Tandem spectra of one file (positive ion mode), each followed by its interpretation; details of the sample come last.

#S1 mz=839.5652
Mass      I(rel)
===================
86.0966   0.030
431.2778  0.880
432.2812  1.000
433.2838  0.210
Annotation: The ion is C48H80NaO10+. (p = 0.99). Retention 4.9 min.

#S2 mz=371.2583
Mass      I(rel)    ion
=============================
81.0702   0.076     C6H9+
95.0857   0.099     C7H11+
101.0601  0.075     C5H9O2+
105.0701  0.091     C8H9+
107.0855  0.090     C8H11+
121.1014  0.063     C9H13+
143.0854  0.060     C11H11+
145.1012  0.101     C11H13+
147.1170  0.073     C11H15+
157.1018  0.121     C12H13+
159.1172  0.133     C12H15+
183.1168  0.069     C14H15+
197.1328  0.115     C15H17+
211.1483  0.103     C16H19+
225.1642  0.066     C17H21+
252.1877  0.064
253.1946  0.072     C19H25+
317.2269  0.076     C24H29+
335.2378  0.224     C24H31O+
353.2484  1.000     C24H33O2+
354.2511  0.092
371.2590  0.920     C24H35O3+ precursor
Annotation: The ion is C24H35O3+. (p = 1.00). Retention 4.7 min.

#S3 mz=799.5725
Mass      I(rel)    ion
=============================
81.0702   0.026
105.0700  0.028
107.0855  0.035
119.0856  0.029
133.1013  0.029
145.1013  0.042     C11H13+
147.1170  0.034
159.1171  0.047     C12H15+
199.1483  0.046     C15H19+
209.1329  0.027
213.1641  0.078     C16H21+
227.1437  0.039
227.1793  0.035
241.1955  0.030
245.1539  0.052     C16H21O2+
247.1694  0.026
319.2424  0.048     C24H31+
337.2528  0.063     C24H33O+
355.2639  1.000     C24H35O2+
356.2671  0.104
373.2744  0.294     C24H37O3+
374.2777  0.032
Annotation: The ion is C48H79O9+. Another ion of the same compound would help confirm this. (p = 0.90). Retention 4.9 min.

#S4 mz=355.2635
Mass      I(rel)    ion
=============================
81.0701   0.068     C6H9+
93.0700   0.055     C7H9+
95.0857   0.078     C7H11+
105.0701  0.073     C8H9+
107.0857  0.088     C8H11+
119.0857  0.074     C9H11+
121.1014  0.052     C9H13+
133.1014  0.073     C10H13+
145.1014  0.103     C11H13+
147.1171  0.078     C11H15+
159.1171  0.112     C12H15+
161.1327  0.058     C12H17+
185.1327  0.062     C14H17+
199.1484  0.084     C15H19+
209.1330  0.051     C16H17+
213.1641  0.128     C16H21+
227.1440  0.057     C16H19O+
227.1796  0.068     C17H23+
245.1539  0.086     C16H21O2+
319.2420  0.052     C24H31+
337.2531  0.055     C24H33O+
355.2640  1.000     C24H35O2+ precursor
Annotation: The ion is C24H35O2+. (p = 1.00). Retention 5.0 min.

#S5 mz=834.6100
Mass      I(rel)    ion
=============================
55.0546   0.057     C4H7+
60.0448   0.049     C2H6NO+
70.0656   0.637     C4H8N+
72.0812   0.481     C4H10N+
74.0604   0.064     C3H8NO+
84.0449   0.260     C4H6NO+
84.0811   0.440     C5H10N+
86.0967   0.811     C5H12N+
102.0552  0.056     C4H8NO2+
110.0716  0.214
120.0808  0.420     C8H10N+
129.1024  0.486
136.0760  0.365     C8H10NO+
159.0916  0.084
245.1529  0.065     C16H21O2+
301.6979  0.049
337.2517  0.047     C24H33O+
355.2646  1.000     C24H35O2+
356.2669  0.066
373.2742  0.523     C24H37O3+
409.1849  0.068     C21H29O8+
426.3228  0.073     C24H44NO5+
Annotation: The ion is C48H84NO10+. Another ion of the same compound would help confirm this. (p = 0.94). Retention 4.9 min.

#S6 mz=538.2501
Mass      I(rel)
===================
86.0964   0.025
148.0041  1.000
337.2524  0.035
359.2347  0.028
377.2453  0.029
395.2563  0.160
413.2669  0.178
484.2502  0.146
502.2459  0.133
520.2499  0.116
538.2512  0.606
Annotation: Unknown. Retention 4.7 min.

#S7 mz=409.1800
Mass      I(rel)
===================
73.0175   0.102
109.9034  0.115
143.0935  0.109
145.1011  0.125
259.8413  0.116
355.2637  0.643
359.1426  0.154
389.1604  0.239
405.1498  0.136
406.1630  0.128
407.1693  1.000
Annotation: Unassigned. Retention 5.0 min.

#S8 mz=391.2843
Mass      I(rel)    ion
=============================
81.0701   0.152     C6H9+
95.0856   0.130     C7H11+
105.0700  0.217     C8H9+
107.0856  0.107     C8H11+
109.1013  0.072     C8H13+
121.1013  0.080     C9H13+
131.0856  0.098     C10H11+
133.1013  0.202     C10H13+
135.1169  0.095     C10H15+
145.1013  0.153     C11H13+
147.1170  0.137     C11H15+
159.1170  0.545     C12H15+
161.1327  0.147     C12H17+
173.1327  0.143     C13H17+
185.1325  0.072     C14H17+
199.1484  0.126     C15H19+
213.1642  0.116     C16H21+
319.2421  0.090     C24H31+
337.2527  0.231     C24H33O+
355.2637  1.000     C24H35O2+
356.2666  0.092
373.2742  0.390     C24H37O3+
Annotation: Likely formula C24H38O4 ([M+H]+, ion C24H39O4+). (p = 0.81). Retention 4.6 min.
Chance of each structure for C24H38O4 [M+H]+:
CC(CCC(=O)O)C1CCC2C3CC(=O)C4CC(O)CCC4(C)C3CCC12C: 9%
3beta,7beta-Dihydroxychol-5-en-24-oic Acid, CC(CCC(=O)O)C1CCC2C3C(O)C=C4CC(O)CCC4(C)C3CCC12C: 5%
other: 86%

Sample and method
Organism: Mus musculus
Mass spectrometer: Q Exactive
Study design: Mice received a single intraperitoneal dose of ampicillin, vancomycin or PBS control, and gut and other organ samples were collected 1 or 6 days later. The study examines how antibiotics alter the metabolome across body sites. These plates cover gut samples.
Sample metadata: material: jejunum; extract: methanol-water (1:1); method: reverse phase C18, positive ESI, Q Exactive
Study: ABX 3D Mouse Plates 1-16
Repository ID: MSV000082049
